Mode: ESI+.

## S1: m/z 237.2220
- strong, over 10%: 219.211 [C16H27+ (H2O lost)]; 237.222 [C16H29O+ (precursor)]
- weak, up to 10%: 83.089; 93.071 [C7H9+]; 95.065; 95.087 [C7H11+]; 98.064; 99.076; 105.039; 107.086 [C8H11+]; 109.101 [C8H13+]; 112.115; 121.093; 135.113; 137.130; 149.130; 163.077; 163.149 [C12H19+ (C4H10O lost)]; 177.161; 178.164; 181.150; 219.169
Interpretation: Composition C16H29O+; not identified further. Confidence 0.99. It comes off at 7.1 min.
Possible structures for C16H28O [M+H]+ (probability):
- 6% Isobornyl cyclohexanol, CC1C2CC(CC2C2CCCC(O)C2)C1(C)C
- 94% other

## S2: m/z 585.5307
- strong, over 10%: 145.088; 303.225; 304.266 [C20H34NO+]; 305.252; 568.443
- weak, up to 10%: 133.084; 181.124 [C11H17O2+]; 207.136; 221.142; 222.141; 233.044; 268.163; 282.285; 287.229; 293.155; 302.245; 304.209; 313.226; 395.205; 567.436; 567.494; 583.390
Interpretation: Composition C36H70N2NaO2+; not identified further. Another ion of the same compound would help confirm this. Confidence 0.98. It comes off at 7.3 min.

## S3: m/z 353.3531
- strong, over 10%: 336.325 [C22H42NO+ (NH3 lost)]; 337.331; 353.350 [C22H45N2O+ (precursor)]
- weak, up to 10%: 93.072; 95.090; 103.041; 109.084; 137.133; 163.110; 221.230; 229.077; 251.132; 261.219; 263.238; 265.260; 294.266; 295.191; 334.310; 335.173; 345.128; 351.196; 351.229
Interpretation: Likely formula C22H44N2O ([M+H]+, ion C22H45N2O+). Confidence 0.97. It comes off at 6.0 min.

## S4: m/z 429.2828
- strong, over 10%: 179.069 [C10H11O3+]; 197.081 [C10H13O4+]; 225.030; 225.077 [C11H13O5+]; 226.079; 243.086 [C11H15O6+]; 281.139; 299.148 [C15H23O6+]; 355.216 [C19H31O6+ (C4H10O lost)]; 427.288; 427.337
- weak, up to 10%: 176.116; 207.062; 244.090; 271.150; 282.114; 300.150; 309.205 [C18H29O4+]; 355.168; 364.180; 409.363; 411.365
Interpretation: Likely formula C23H40O7 ([M+H]+, ion C23H41O7+). Confidence 0.91. It comes off at 7.1 min.

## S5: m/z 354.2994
- strong, over 10%: 90.055 [C3H8NO2+]; 91.058; 354.301 [C21H40NO3+ (precursor)]
- weak, up to 10%: 85.062; 123.119; 125.137; 135.123; 139.111 [C9H15O+]; 147.016; 150.097; 190.016; 225.081; 247.198; 247.244 [C18H31+]; 248.224 [C13H30NO3+]; 265.259; 266.257; 268.167; 308.293 [C20H38NO+ (CH2O2 lost)]; 311.048; 335.227; 336.257
Interpretation: Composition C21H40NO3+; not identified further. Likely class: Carboxylic acids and derivatives. Confidence 0.96. It comes off at 7.1 min.
Possible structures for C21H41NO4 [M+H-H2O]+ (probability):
- 30% 2-(12-hydroxyoctadecanoylamino)propanoic acid, CCCCCCC(O)CCCCCCCCCCC(=O)NC(C)C(=O)O
- 70% other

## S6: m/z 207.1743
- strong, over 10%: 189.165 [C14H21+ (H2O lost)]; 207.175 [C14H23O+ (precursor)]
- weak, up to 10%: 91.055 [C7H7+]; 93.050; 93.071 [C7H9+]; 95.084 [C7H11+]; 99.083; 107.087 [C8H11+]; 109.103 [C8H13+ (C6H10O lost)]; 119.080; 121.100 [C9H13+ (C5H10O lost)]; 123.079; 123.121; 133.102 [C10H13+ (C4H10O lost)]; 135.120; 147.119; 149.136; 151.116; 163.147 [C12H19+ (C2H4O lost)]; 190.137; 190.165; 193.077
Interpretation: Composition C14H23O+; not identified further. Confidence 1.00. It comes off at 5.2 min.

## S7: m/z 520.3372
- strong, over 10%: 184.074; 253.138; 518.354; 520.339 [C26H51NO7P+ (precursor)]
- weak, up to 10%: 86.098 [C5H12N+]; 104.108 [C5H14NO+]; 147.022; 163.077 [C10H11O2+]; 183.101 [C10H15O3+]; 205.082; 261.115; 282.174; 283.135 [C18H19O3+]; 289.186; 291.207 [C15H32O3P+]; 293.152 [C13H26O5P+]; 307.154; 404.167; 499.014; 502.329 [C26H49NO6P+ (H2O lost)]; 517.293; 518.296
Interpretation: [M+H]+ of LPC 18:2, C26H50NO7P (rule-based lipid annotation). It comes off at 5.6 min.

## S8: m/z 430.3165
- strong, over 10%: 130.051 [C5H8NO3+]; 148.063; 233.080; 412.304 [C23H42NO5+ (H2O lost)]; 413.311
- weak, up to 10%: 102.057; 122.097; 229.147; 231.113; 265.250 [C18H33O+]; 266.253; 271.218; 345.099; 367.286; 394.291; 395.275; 396.279 [C22H38NO5+ (CH6O lost)]; 412.160; 413.255; 414.241; 414.314; 428.280
Interpretation: Likely formula C23H43NO6 ([M+H]+, ion C23H44NO6+). Likely class: Carboxylic acids and derivatives. Confidence 0.94. It comes off at 5.6 min.
Possible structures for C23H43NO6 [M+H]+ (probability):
- 30% 2-(12-hydroxyoctadecanoylamino)pentanedioic acid, CCCCCCC(O)CCCCCCCCCCC(=O)NC(CCC(=O)O)C(=O)O
- 9% 3-hydroxyoctadecanoyl glutamic acid, CCCCCCCCCCCCCCCC(O)CC(=O)NC(CCC(=O)O)C(=O)O (in silico)
- 61% other

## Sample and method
Sample origin: Homo sapiens
MS platform: maXis
Preparation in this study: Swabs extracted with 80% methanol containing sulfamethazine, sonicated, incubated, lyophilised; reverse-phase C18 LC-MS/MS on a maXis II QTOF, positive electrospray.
Clinical group: deceased
Material: skin swab
Extract: 80% methanol
Treatment: decomposition of donor body outdoors
Method: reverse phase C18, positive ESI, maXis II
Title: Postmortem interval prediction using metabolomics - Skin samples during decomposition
